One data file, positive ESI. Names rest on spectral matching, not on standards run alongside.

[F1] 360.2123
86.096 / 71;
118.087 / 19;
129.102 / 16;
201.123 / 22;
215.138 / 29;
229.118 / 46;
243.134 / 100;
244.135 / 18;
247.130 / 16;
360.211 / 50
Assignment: Likely formula C16H29N3O6 ([M+H]+, ion C16H30N3O6+). Observed at 137 s.
Peak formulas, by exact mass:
86.096 C5H12N+
129.102 C6H13N2O+
201.123 C9H17N2O3+
215.138 C10H19N2O3+
229.118 C10H17N2O4+
243.134 C11H19N2O4+
247.130 C13H17N3O2+•
360.211 C16H30N3O6+ (precursor)

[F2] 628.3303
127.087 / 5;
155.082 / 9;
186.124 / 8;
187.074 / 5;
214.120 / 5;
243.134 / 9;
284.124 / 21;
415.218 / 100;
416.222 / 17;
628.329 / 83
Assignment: Likely formula C27H45N7O10 ([M+H]+, ion C27H46N7O10+). Observed at 144 s.
Ranked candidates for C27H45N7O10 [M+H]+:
CCC(C)C(NC(=O)C(CCC(=O)O)NC(=O)CNC(=O)C1CCCN1C(=O)C(NC(=O)C(N)CC(N)=O)C(C)C)C(=O)O (in silico): 0.08
CC(C)CC(NC(=O)C(CCC(=O)O)NC(=O)CNC(=O)C1CCCN1C(=O)C(NC(=O)C(N)CC(N)=O)C(C)C)C(=O)O (in silico): 0.03
something else: 0.89
Peak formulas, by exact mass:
127.087 C6H11N2O+
155.082 C7H11N2O2+
186.124 C8H16N3O2+
187.074 C12H11O2+
415.218 C18H31N4O7+
628.329 C27H46N7O10+ (precursor)

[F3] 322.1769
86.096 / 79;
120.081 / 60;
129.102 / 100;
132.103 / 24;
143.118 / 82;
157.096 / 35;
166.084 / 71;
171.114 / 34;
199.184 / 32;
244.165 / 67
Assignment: Likely formula C16H23N3O4 ([M+H]+, ion C16H24N3O4+). Observed at 145 s.
Peak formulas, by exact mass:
86.096 C5H12N+
120.081 C8H10N+
129.102 C6H13N2O+
143.118 C7H15N2O+
157.096 C7H13N2O2+

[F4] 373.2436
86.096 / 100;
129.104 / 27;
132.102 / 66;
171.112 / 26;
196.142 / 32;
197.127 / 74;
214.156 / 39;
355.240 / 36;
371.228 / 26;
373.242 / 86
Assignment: Likely formula C17H32N4O5 ([M+H]+, ion C17H33N4O5+). Observed at 146 s.
Ranked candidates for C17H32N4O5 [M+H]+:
Gln-Leu-Leu, CC(C)CC(NC(=O)C(CC(C)C)NC(=O)C(N)CCC(N)=O)C(=O)O: 0.06
Gln-Ile-Leu, CCC(C)C(NC(=O)C(N)CCC(N)=O)C(=O)NC(CC(C)C)C(=O)O: 0.04
Gln-Leu-Ile, CCC(C)C(NC(=O)C(CC(C)C)NC(=O)C(N)CCC(N)=O)C(=O)O: 0.03
something else: 0.87
Peak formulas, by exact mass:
86.096 C5H12N+
132.102 C6H14NO2+
171.112 C8H15N2O2+
197.127 C10H17N2O2+
373.242 C17H33N4O5+ (precursor)

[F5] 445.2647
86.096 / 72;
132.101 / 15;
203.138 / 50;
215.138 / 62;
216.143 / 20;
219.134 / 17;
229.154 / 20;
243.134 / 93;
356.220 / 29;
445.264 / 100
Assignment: Likely formula C20H36N4O7 ([M+H]+, ion C20H37N4O7+). Observed at 150 s.
Peak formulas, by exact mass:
86.096 C5H12N+
132.101 C6H14NO2+
203.138 C9H19N2O3+
215.138 C10H19N2O3+
219.134 C9H19N2O4+
229.154 C11H21N2O3+
243.134 C11H19N2O4+
356.220 C20H28N4O2+•
445.264 C20H37N4O7+ (precursor)

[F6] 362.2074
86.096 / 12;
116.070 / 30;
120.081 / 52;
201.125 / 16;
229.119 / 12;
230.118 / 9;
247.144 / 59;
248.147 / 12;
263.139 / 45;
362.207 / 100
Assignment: Likely formula C19H27N3O4 ([M+H]+, ion C19H28N3O4+). Likely class: Carboxylic acids and derivatives. Observed at 151 s.
Peak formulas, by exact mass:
86.096 C5H12N+
116.070 C5H10NO2+
120.081 C8H10N+
201.125 C12H15N3+•
247.144 C14H19N2O2+
263.139 C14H19N2O3+
362.207 C19H28N3O4+ (precursor)

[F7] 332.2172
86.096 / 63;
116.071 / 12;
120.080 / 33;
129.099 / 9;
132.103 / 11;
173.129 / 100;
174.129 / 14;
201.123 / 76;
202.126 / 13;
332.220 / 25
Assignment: Likely formula C15H29N3O5 ([M+H]+, ion C15H30N3O5+). Likely class: Carboxylic acids and derivatives. Observed at 151 s.
Ranked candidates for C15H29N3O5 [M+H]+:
Ser-Leu-Leu, CC(C)CC(NC(=O)C(CC(C)C)NC(=O)C(N)CO)C(=O)O: 0.23
Ser-Leu-Ile, CCC(C)C(NC(=O)C(CC(C)C)NC(=O)C(N)CO)C(=O)O: 0.09
Ser-Ile-Leu, CCC(C)C(NC(=O)C(N)CO)C(=O)NC(CC(C)C)C(=O)O: 0.07
Ser-Ile-Ile, CCC(C)C(NC(=O)C(NC(=O)C(N)CO)C(C)CC)C(=O)O: 0.05
something else: 0.56
Peak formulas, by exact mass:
86.096 C5H12N+
116.071 C5H10NO2+
120.080 C8H10N+
173.129 C8H17N2O2+
201.123 C9H17N2O3+
332.220 C15H30N3O5+ (precursor)

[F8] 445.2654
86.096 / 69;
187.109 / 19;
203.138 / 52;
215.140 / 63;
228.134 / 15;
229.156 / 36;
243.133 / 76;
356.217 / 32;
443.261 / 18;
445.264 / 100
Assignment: Likely formula C20H36N4O7 ([M+H]+, ion C20H37N4O7+). Observed at 151 s.
Peak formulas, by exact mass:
86.096 C5H12N+
187.109 C11H13N3+•
203.138 C9H19N2O3+
228.134 C10H18N3O3+
229.156 C14H19N3+•
243.133 C11H19N2O4+
356.217 C17H30N3O5+
445.264 C20H37N4O7+ (precursor)

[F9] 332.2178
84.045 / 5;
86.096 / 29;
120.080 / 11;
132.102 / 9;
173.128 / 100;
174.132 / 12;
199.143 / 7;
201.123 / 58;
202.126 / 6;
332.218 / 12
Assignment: Likely formula C15H29N3O5 ([M+H]+, ion C15H30N3O5+). Likely class: Carboxylic acids and derivatives. Observed at 152 s.
Ranked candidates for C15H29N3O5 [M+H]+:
Ser-Leu-Leu, CC(C)CC(NC(=O)C(CC(C)C)NC(=O)C(N)CO)C(=O)O: 0.23
Ser-Leu-Ile, CCC(C)C(NC(=O)C(CC(C)C)NC(=O)C(N)CO)C(=O)O: 0.09
Ser-Ile-Leu, CCC(C)C(NC(=O)C(N)CO)C(=O)NC(CC(C)C)C(=O)O: 0.07
Ser-Ile-Ile, CCC(C)C(NC(=O)C(NC(=O)C(N)CO)C(C)CC)C(=O)O: 0.05
something else: 0.56
Peak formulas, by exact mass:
84.045 C4H6NO+
86.096 C5H12N+
120.080 C8H10N+
132.102 C6H14NO2+
173.128 C8H17N2O2+
199.143 C10H19N2O2+
201.123 C9H17N2O3+
332.218 C15H30N3O5+ (precursor)

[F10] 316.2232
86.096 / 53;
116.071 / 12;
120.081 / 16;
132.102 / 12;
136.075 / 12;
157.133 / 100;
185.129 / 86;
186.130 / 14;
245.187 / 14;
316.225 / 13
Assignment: Likely formula C15H29N3O4 ([M+H]+, ion C15H30N3O4+). Observed at 152 s.
Peak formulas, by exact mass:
86.096 C5H12N+
116.071 C5H10NO2+
120.081 C8H10N+
132.102 C6H14NO2+
136.075 C8H10NO+
157.133 C8H17N2O+
185.129 C9H17N2O2+
316.225 C15H30N3O4+ (precursor)

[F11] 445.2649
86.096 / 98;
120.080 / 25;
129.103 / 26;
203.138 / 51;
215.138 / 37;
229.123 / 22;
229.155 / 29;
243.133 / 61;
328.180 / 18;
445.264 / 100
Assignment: Likely formula C20H36N4O7 ([M+H]+, ion C20H37N4O7+). Observed at 152 s.
Peak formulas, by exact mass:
86.096 C5H12N+
120.080 C8H10N+
203.138 C9H19N2O3+
215.138 C10H19N2O3+
229.123 C15H17O2+
229.155 C11H21N2O3+
243.133 C11H19N2O4+
445.264 C20H37N4O7+ (precursor)

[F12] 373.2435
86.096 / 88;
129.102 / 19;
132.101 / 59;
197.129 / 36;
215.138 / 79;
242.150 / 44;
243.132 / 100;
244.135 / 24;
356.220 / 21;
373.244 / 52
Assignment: Likely formula C17H32N4O5 ([M+H]+, ion C17H33N4O5+). Observed at 156 s.
Peak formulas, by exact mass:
86.096 C5H12N+
129.102 C6H13N2O+
132.101 C6H14NO2+
215.138 C10H19N2O3+
243.132 C11H19N2O4+
373.244 C17H33N4O5+ (precursor)

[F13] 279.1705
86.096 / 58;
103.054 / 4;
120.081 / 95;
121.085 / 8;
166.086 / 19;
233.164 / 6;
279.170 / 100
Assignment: Tentative: H-Leu-Phe-OH (C15H22N2O3, [M+H]+), CC(C)CC(N)C(=O)NC(Cc1ccccc1)C(=O)O, or a close isomer. Could also be Phenylalanylisoleucine (CCC(C)C(NC(=O)C(N)Cc1ccccc1)C(=O)O). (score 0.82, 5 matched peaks). Observed at 156 s.
Peak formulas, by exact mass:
86.096 C5H12N+
103.054 C8H7+
120.081 C8H10N+
166.086 C9H12NO2+
279.170 C15H23N2O3+ (precursor)

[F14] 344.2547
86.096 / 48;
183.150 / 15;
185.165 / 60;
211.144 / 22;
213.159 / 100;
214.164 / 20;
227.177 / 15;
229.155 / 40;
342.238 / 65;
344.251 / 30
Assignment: Likely formula C17H33N3O4 ([M+H]+, ion C17H34N3O4+). Observed at 165 s.
Peak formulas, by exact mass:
86.096 C5H12N+
185.165 C10H21N2O+
211.144 C11H19N2O2+
213.159 C11H21N2O2+
229.155 C11H21N2O3+
344.251 C17H34N3O4+ (precursor)

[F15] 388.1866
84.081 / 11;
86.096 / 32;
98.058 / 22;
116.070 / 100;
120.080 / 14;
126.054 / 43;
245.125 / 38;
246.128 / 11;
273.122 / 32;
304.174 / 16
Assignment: Likely formula C20H25N3O5 ([M+H]+, ion C20H26N3O5+). Likely class: Carboxylic acids and derivatives. Observed at 188 s.
Ranked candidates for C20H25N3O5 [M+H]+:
O=CN1CCCC1C(=O)NC(Cc1ccccc1)C(=O)N1CCCC1C(=O)O (in silico): 0.20
something else: 0.80
Peak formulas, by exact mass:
84.081 C5H10N+
86.096 C5H12N+
116.070 C5H10NO2+
120.080 C8H10N+
126.054 C6H8NO2+
273.122 C15H17N2O3+

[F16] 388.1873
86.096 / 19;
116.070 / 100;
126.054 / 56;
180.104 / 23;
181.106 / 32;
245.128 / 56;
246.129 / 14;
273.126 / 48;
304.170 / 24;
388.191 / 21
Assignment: Likely formula C20H25N3O5 ([M+H]+, ion C20H26N3O5+). Likely class: Carboxylic acids and derivatives. Observed at 189 s.
Ranked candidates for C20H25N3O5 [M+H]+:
O=CN1CCCC1C(=O)NC(Cc1ccccc1)C(=O)N1CCCC1C(=O)O (in silico): 0.20
something else: 0.80
Peak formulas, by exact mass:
86.096 C5H12N+
116.070 C5H10NO2+
126.054 C6H8NO2+
181.106 C7H17O5+
245.128 C14H17N2O2+
273.126 C18H15N3+•

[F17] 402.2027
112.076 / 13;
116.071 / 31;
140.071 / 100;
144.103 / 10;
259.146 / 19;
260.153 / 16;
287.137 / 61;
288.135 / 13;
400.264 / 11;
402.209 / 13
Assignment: Likely formula C21H27N3O5 ([M+H]+, ion C21H28N3O5+). Likely class: Polypeptides. Observed at 197 s.
Ranked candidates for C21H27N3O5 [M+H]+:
CC(=O)N1CCCC1C(=O)NC(Cc1ccccc1)C(=O)N1CCCC1C(=O)O (in silico): 0.23
something else: 0.77
Peak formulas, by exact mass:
112.076 C6H10NO+
116.071 C5H10NO2+
140.071 C7H10NO2+
259.146 C20H19+
288.135 C17H20O4+•

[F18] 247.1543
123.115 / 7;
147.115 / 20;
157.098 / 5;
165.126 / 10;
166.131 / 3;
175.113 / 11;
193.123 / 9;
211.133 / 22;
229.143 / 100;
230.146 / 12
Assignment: Ion formula C12H23O5+; adduct and structure open. This ion alone may not settle the call. Observed at 199 s.
Peak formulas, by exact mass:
165.126 C11H17O+
193.123 C12H17O2+
211.133 C12H19O3+
229.143 C12H21O4+

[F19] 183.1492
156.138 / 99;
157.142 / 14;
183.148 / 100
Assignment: Ion formula C10H19N2O+; adduct and structure open. Observed at 201 s.
Peak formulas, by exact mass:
156.138 C9H18NO+
183.148 C10H19N2O+ (precursor)

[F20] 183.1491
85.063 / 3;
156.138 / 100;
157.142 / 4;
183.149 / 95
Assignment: Likely formula C10H18N2O ([M+H]+, ion C10H19N2O+). Observed at 203 s.
Peak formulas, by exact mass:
156.138 C9H18NO+
183.149 C10H19N2O+ (precursor)

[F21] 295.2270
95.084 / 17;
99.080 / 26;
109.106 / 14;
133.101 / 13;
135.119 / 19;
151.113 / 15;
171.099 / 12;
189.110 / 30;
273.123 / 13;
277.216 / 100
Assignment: Ion formula C18H31O3+; adduct and structure open. Observed at 231 s.
Peak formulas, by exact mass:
99.080 C6H11O+
133.101 C10H13+
277.216 C18H29O2+

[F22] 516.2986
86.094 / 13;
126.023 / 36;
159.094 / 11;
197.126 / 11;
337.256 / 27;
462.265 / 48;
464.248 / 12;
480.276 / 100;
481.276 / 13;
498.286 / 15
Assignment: Ion formula C26H46NO7S+; adduct and structure open. Likely class: Steroids and steroid derivatives. Observed at 232 s.
Ranked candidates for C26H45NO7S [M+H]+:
taurohyocholic acid, CC(CCC(=O)NCCS(=O)(=O)O)C1CCC2C3C(O)C(O)C4CC(O)CCC4(C)C3CCC12C: 0.19
CC(CCC(=O)NCCS(=O)(=O)O)C1CCC2C3(O)CCC4CC(O)CCC4(C)C3CC(O)C12C: 0.06
CC(CCC(=O)NCCS(=O)(=O)O)C1CCC2C3C(O)CC4CC(O)CCC4(C)C3(O)CCC12C: 0.05
something else: 0.70
Peak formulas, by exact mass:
337.256 C21H37OS+
462.265 C26H40NO4S+
480.276 C26H42NO5S+
498.286 C26H44NO6S+

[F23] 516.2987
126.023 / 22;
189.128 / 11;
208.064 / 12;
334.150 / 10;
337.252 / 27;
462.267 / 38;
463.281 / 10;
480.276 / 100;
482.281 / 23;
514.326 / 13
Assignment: Ion formula C26H46NO7S+; adduct and structure open. Likely class: Steroids and steroid derivatives. Observed at 233 s.
Ranked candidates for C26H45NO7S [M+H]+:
taurohyocholic acid, CC(CCC(=O)NCCS(=O)(=O)O)C1CCC2C3C(O)C(O)C4CC(O)CCC4(C)C3CCC12C: 0.17
CC(CCC(=O)NCCS(=O)(=O)O)C1CCC2C3(O)CCC4CC(O)CCC4(C)C3CC(O)C12C: 0.06
something else: 0.77
Peak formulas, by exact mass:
189.128 C13H17O+
208.064 C7H14NO4S+
337.252 C24H33O+
462.267 C26H40NO4S+
480.276 C26H42NO5S+

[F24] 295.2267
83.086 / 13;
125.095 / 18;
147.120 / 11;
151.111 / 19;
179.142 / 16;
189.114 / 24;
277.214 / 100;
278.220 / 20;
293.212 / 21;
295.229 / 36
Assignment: Ion formula C18H31O3+; adduct and structure open. Observed at 239 s.
Peak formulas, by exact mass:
83.086 C6H11+
125.095 C8H13O+
151.111 C10H15O+
179.142 C12H19O+
277.214 C18H29O2+
295.229 C18H31O3+ (precursor)

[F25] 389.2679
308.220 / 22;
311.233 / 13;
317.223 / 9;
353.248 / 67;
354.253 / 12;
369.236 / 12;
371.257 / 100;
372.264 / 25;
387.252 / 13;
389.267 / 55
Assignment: Ion formula C24H37O4+; adduct and structure open. Likely class: Steroids and steroid derivatives. Observed at 249 s.
Ranked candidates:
3beta-Hydroxy-11-oxo-5beta-chol-8-en-24-oic Acid, CC(CCC(=O)O)C1CCC2C3=C(C(=O)CC21C)C1(C)CCC(O)CC1CC3 as [M+H]+: 0.04
3,12-Diketocholanic acid, CC(CCC(=O)O)C1CCC2C3CCC4CC(=O)CCC4(C)C3CC(=O)C12C as [M+H]+: 0.04
3beta,7alpha,12alpha-Trihydroxychol-5-en-24-oic Acid, CC(CCC(=O)O)C1CCC2C3C(O)C=C4CC(O)CCC4(C)C3CC(O)C12C as [M+H-H2O]+: 0.03
something else: 0.89
Peak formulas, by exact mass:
353.248 C24H33O2+
371.257 C24H35O3+
372.264 C24H36O3+•
389.267 C24H37O4+ (precursor)

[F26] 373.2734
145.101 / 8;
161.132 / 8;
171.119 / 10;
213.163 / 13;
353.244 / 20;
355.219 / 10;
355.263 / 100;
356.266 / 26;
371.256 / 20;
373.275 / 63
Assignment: Ion formula C24H37O3+; adduct and structure open. Likely class: Steroids and steroid derivatives. Observed at 263 s.
Peak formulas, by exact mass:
145.101 C11H13+
161.132 C12H17+
213.163 C16H21+
355.263 C24H35O2+
373.275 C24H37O3+ (precursor)

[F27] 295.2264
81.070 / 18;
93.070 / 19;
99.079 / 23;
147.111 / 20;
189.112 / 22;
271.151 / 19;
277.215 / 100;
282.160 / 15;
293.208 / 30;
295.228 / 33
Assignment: Ion formula C18H31O3+; adduct and structure open. Observed at 289 s.
Peak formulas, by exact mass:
81.070 C6H9+
93.070 C7H9+
99.079 C6H11O+
277.215 C18H29O2+
295.228 C18H31O3+ (precursor)

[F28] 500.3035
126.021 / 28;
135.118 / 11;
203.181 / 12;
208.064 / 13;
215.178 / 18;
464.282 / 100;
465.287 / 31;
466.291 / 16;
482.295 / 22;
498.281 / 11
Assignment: Ion formula C26H46NO6S+; adduct and structure open. Likely class: Steroids and steroid derivatives. Observed at 315 s.
Ranked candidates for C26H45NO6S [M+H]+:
Taurodeoxycholic acid, CC(CCC(=O)NCCS(=O)(=O)O)C1CCC2C3CCC4CC(O)CCC4(C)C3CC(O)C12C: 0.09
Taurochenodeoxycholic acid, CC(CCC(=O)NCCS(=O)(=O)O)C1CCC2C3C(O)CC4CC(O)CCC4(C)C3CCC12C: 0.06
something else: 0.85
Peak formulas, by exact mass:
126.021 C2H8NO3S+
208.064 C7H14NO4S+
215.178 C16H23+
464.282 C26H42NO4S+

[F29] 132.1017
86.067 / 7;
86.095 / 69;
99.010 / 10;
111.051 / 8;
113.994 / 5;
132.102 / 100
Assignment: Likely formula C6H13NO2 ([M+H]+, ion C6H14NO2+). Likely class: Carboxylic acids and derivatives. Observed at 320 s.
Ranked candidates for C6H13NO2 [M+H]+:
Isoleucine, CCC(C)C(N)C(=O)O: 0.30
Leucine, CC(C)CC(N)C(=O)O: 0.04
something else: 0.66
Peak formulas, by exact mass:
86.095 C5H12N+
132.102 C6H14NO2+ (precursor)

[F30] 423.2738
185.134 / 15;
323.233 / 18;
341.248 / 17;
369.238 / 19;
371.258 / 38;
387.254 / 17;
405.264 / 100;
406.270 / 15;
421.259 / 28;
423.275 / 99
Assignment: Ion formula C24H39O6+; adduct and structure open. Observed at 324 s.
Peak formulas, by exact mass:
341.248 C23H33O2+
387.254 C24H35O4+
405.264 C24H37O5+
406.270 C24H38O5+•
423.275 C24H39O6+ (precursor)

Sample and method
Source: Mus musculus
MS platform: maXis
This injection: time: 11 months; material: feces; strain: C57Bl/6; antibiotics: none; extract: ethanol-water (9:1); health: HCC; treatment: high-fat diet; method: reverse phase C18, ESI positive, maXis Impact HD
Data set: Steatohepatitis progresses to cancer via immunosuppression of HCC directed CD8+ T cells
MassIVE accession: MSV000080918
